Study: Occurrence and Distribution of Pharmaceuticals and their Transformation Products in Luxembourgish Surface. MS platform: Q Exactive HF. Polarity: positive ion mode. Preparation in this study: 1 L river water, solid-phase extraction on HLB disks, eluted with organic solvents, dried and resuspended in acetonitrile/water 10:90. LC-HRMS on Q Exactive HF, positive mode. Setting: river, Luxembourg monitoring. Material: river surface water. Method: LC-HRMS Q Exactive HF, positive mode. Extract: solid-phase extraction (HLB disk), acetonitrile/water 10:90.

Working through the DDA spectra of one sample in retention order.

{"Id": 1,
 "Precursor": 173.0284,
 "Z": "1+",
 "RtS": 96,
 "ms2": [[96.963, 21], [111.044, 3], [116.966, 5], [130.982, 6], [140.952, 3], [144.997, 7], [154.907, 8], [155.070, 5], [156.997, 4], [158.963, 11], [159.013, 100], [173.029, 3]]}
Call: Unassigned.

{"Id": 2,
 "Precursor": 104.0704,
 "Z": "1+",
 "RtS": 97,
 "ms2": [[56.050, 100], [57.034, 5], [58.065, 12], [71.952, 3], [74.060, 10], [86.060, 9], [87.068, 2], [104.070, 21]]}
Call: The ion is C4H10NO2+.
Assigned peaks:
  m/z 56.050 C3H6N+ loss of CH4O2
  m/z 57.034 C3H5O+ loss of CH5NO
  m/z 58.065 C3H8N+ loss of CH2O2
  m/z 74.060 C3H8NO+ loss of CH2O
  m/z 86.060 C4H8NO+ loss of H2O
  m/z 104.070 C4H10NO2+ precursor

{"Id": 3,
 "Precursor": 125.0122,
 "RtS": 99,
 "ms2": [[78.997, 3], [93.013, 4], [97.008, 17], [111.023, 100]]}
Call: Not annotated.

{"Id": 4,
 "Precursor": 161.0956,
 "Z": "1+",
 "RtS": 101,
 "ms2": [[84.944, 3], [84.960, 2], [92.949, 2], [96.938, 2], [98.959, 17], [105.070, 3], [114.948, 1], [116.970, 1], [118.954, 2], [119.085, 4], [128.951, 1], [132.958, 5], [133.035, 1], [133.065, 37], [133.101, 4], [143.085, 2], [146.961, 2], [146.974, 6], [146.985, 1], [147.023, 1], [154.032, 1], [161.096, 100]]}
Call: The ion is C11H13O+.
Assigned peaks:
  m/z 105.070 C8H9+ loss of C3H4O
  m/z 119.085 C9H11+ loss of C2H2O
  m/z 133.065 C9H9O+ loss of C2H4
  m/z 133.101 C10H13+ loss of CO
  m/z 143.085 C11H11+ loss of H2O
  m/z 161.096 C11H13O+ precursor

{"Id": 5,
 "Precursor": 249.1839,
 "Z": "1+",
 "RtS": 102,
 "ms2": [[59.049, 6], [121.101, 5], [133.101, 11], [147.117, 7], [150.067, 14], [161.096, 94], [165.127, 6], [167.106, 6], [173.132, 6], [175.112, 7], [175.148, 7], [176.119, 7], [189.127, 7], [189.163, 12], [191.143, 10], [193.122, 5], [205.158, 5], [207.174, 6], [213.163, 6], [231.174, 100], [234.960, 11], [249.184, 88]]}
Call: C16H25O2+; most likely C16H24O2 as [M+H]+. No structure assigned.
Assigned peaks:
  m/z 59.049 C3H7O+ loss of C13H18O
  m/z 121.101 C9H13+ loss of C7H12O2
  m/z 133.101 C10H13+ loss of C6H12O2
  m/z 147.117 C11H15+ loss of C5H10O2
  m/z 150.067 C9H10O2+•
  m/z 161.096 C11H13O+ loss of C5H12O
  m/z 165.127 C11H17O+ loss of C5H8O
  m/z 167.106 C10H15O2+ loss of C6H10
  m/z 173.132 C13H17+ loss of C3H8O2
  m/z 175.112 C12H15O+ loss of C4H10O
  m/z 175.148 C13H19+ loss of C3H6O2
  m/z 189.127 C13H17O+ loss of C3H8O
  m/z 189.163 C14H21+ loss of C2H4O2
  m/z 191.143 C13H19O+ loss of C3H6O
  m/z 193.122 C12H17O2+ loss of C4H8
  m/z 205.158 C14H21O+ loss of C2H4O
  m/z 207.174 C14H23O+ loss of C2H2O
  m/z 213.163 C16H21+ loss of 2 H2O
  m/z 231.174 C16H23O+ loss of H2O
  m/z 249.184 C16H25O2+ precursor

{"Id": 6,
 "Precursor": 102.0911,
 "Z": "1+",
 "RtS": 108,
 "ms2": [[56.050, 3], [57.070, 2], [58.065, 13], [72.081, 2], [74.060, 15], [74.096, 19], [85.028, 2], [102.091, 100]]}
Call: The ion is C5H12NO+.
Assigned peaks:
  m/z 56.050 C3H6N+ loss of C2H6O
  m/z 57.070 C4H9+ loss of CH3NO
  m/z 58.065 C3H8N+ loss of C2H4O
  m/z 72.081 C4H10N+ loss of CH2O
  m/z 74.060 C3H8NO+ loss of C2H4
  m/z 74.096 C4H12N+ loss of CO
  m/z 102.091 C5H12NO+ precursor

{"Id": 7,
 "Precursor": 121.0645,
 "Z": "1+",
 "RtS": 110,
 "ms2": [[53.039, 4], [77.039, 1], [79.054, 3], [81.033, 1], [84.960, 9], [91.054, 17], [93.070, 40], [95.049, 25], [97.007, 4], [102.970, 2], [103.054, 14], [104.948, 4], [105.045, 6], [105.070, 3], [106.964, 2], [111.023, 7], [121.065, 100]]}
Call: The ion is C8H9O+.
Assigned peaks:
  m/z 53.039 C4H5+ loss of C4H4O
  m/z 79.054 C6H7+ loss of C2H2O
  m/z 91.054 C7H7+ loss of CH2O
  m/z 93.070 C7H9+ loss of CO
  m/z 95.049 C6H7O+ loss of C2H2
  m/z 103.054 C8H7+ loss of H2O
  m/z 121.065 C8H9O+ precursor

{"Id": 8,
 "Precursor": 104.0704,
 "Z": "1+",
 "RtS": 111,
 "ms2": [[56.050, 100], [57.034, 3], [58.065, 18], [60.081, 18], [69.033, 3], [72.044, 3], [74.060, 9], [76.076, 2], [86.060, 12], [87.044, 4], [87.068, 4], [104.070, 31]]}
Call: The ion is C4H10NO2+.
Assigned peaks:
  m/z 56.050 C3H6N+ loss of CH4O2
  m/z 58.065 C3H8N+ loss of CH2O2
  m/z 60.081 C3H10N+ loss of CO2
  m/z 74.060 C3H8NO+ loss of CH2O
  m/z 86.060 C4H8NO+ loss of H2O
  m/z 104.070 C4H10NO2+ precursor
